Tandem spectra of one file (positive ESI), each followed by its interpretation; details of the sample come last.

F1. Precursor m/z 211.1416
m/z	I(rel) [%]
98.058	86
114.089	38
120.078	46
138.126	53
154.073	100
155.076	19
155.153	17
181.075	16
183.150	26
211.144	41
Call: Composition C11H19N2O2+; not identified further. RT = 232 s.
Peak formulas, by exact mass: 98.058 C5H8NO+ | 114.089 C6H12NO+ | 120.078 C8H10N+ | 138.126 C9H16N+ | 155.153 C9H19N2+ | 211.144 precursor

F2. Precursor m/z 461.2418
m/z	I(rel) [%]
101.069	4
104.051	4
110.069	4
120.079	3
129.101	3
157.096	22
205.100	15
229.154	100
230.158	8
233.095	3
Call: Composition C20H37N4O6S+; not identified further. RT = 271 s.
Peak formulas, by exact mass: 104.051 C4H10NS+ | 157.096 C7H13N2O2+

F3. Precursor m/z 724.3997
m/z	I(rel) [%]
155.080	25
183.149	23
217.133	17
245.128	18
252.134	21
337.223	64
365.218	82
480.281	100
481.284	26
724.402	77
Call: Ion C37H54N7O8+, likely [M+H]+ of C37H53N7O8; structure open. RT = 323 s.
Candidates for C37H53N7O8 [M+H]+, with the chance of each: CCC(C)C(NC(=O)C1CCCN1C(=O)CNC(=O)C1CCCN1C(=O)C(Cc1ccccc1)NC(=O)C1CCCN1)C(=O)N1CCCC1C(=O)O (in silico): 0.15 | CC(C)CC(NC(=O)C1CCCN1C(=O)CNC(=O)C1CCCN1C(=O)C(Cc1ccccc1)NC(=O)C1CCCN1)C(=O)N1CCCC1C(=O)O (in silico): 0.03 | not listed: 0.82
Peak formulas, by exact mass: 155.080 C7H11N2O2+ | 183.149 C10H19N2O+ | 217.133 C13H17N2O+ | 724.402 precursor

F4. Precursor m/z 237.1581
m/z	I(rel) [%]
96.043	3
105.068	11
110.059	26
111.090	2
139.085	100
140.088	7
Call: Ion C13H21N2O2+, likely [M+H]+ of C13H20N2O2; structure open. RT = 358 s.
Candidates for C13H20N2O2 [M+H]+, with the chance of each: Pyrrolizixenamide A, CCCCCC(=O)NC1=CC(=O)C2CCCN12: 0.14 | CCC(CC)C(=O)N1CCc2c(C)noc2C1: 0.05 | Cc1noc2c1CCN(C(=O)CC(C)(C)C)C2: 0.04 | not listed: 0.77
Peak formulas, by exact mass: 105.068 C8H9+ | 110.059 C6H8NO+ | 139.085 C7H11N2O+

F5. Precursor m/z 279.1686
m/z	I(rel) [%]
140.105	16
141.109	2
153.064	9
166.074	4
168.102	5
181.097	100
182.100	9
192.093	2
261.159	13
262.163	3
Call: Formula only (level 4): ion C15H23N2O3+; adduct uncertain. RT = 419 s.
Peak formulas, by exact mass: 140.105 C8H14NO+ | 153.064 C7H9N2O2+ | 168.102 C9H14NO2+ | 181.097 C9H13N2O2+ | 261.159 C15H21N2O2+

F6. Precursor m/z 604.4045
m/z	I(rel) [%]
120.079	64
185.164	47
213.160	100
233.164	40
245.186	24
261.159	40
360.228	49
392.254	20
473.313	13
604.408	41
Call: Ion C32H54N5O6+, likely [M+H]+ of C32H53N5O6; structure open. RT = 475 s.
Peak formulas, by exact mass: 120.079 C8H10N+ | 185.164 C10H21N2O+ | 233.164 C14H21N2O+ | 360.228 C20H30N3O3+ | 392.254 C21H34N3O4+ | 604.408 precursor

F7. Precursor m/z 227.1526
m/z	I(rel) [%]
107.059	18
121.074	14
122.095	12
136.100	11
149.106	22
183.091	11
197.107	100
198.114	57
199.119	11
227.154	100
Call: Ion C15H19N2+, likely [M+H]+ of C15H18N2; structure open. RT = 544 s.
Peak formulas, by exact mass: 107.059 C6H7N2+ | 121.074 C7H9N2+ | 122.095 C8H12N+ | 149.106 C9H13N2+ | 183.091 C12H11N2+ | 197.107 C13H13N2+ | 227.154 precursor

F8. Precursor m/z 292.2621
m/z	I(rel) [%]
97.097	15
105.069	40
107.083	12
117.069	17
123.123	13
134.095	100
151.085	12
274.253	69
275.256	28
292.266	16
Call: Ion C19H34NO+, likely [M+H]+ of C19H33NO; structure open. RT = 555 s.
Peak formulas, by exact mass: 105.069 C8H9+ | 107.083 C8H11+ | 117.069 C9H9+ | 134.095 C9H12N+ | 274.253 C19H32N+

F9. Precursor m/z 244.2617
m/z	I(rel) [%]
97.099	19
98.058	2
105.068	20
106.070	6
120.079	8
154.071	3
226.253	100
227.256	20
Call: Ion C15H34NO+, likely [M+H]+ of C15H33NO; structure open. RT = 562 s.
Peak formulas, by exact mass: 97.099 C7H13+ | 226.253 C15H32N+

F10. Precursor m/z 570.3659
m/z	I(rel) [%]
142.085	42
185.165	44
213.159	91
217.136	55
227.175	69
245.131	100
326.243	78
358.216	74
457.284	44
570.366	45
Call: Ion C28H52N5O5S+, likely [M+H]+ of C28H51N5O5S; structure open. RT = 564 s.
Peak formulas, by exact mass: 142.085 C7H12NO2+ | 185.165 C10H21N2O+ | 213.159 C11H21N2O2+ | 217.136 C10H21N2OS+ | 358.216 C17H32N3O3S+ | 570.366 precursor

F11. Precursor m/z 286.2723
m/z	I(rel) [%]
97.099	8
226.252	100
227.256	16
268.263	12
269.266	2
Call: Ion C17H36NO2+, likely [M+H]+ of C17H35NO2; structure open. RT = 656 s.
Peak formulas, by exact mass: 97.099 C7H13+ | 226.252 C15H32N+ | 268.263 C17H34NO+

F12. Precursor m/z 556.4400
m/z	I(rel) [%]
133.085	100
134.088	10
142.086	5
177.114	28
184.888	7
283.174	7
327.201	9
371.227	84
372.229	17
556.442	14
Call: Composition C28H62NO9+; not identified further. RT = 677 s.
Peak formulas, by exact mass: 133.085 C6H13O3+ | 283.174 C12H27O7+ | 327.201 C14H31O8+ | 371.227 C16H35O9+ | 556.442 precursor

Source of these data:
Organism: Xenorhabdus
Acquired on: impact
Preparation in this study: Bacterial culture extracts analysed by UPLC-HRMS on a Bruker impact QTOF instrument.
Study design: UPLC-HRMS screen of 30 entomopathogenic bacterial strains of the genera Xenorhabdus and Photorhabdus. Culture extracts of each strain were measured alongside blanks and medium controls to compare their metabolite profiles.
Dataset: Xenorhabdus Photorhabdus GoetheUni
Tags: Xenorhabdus, Photorhabus
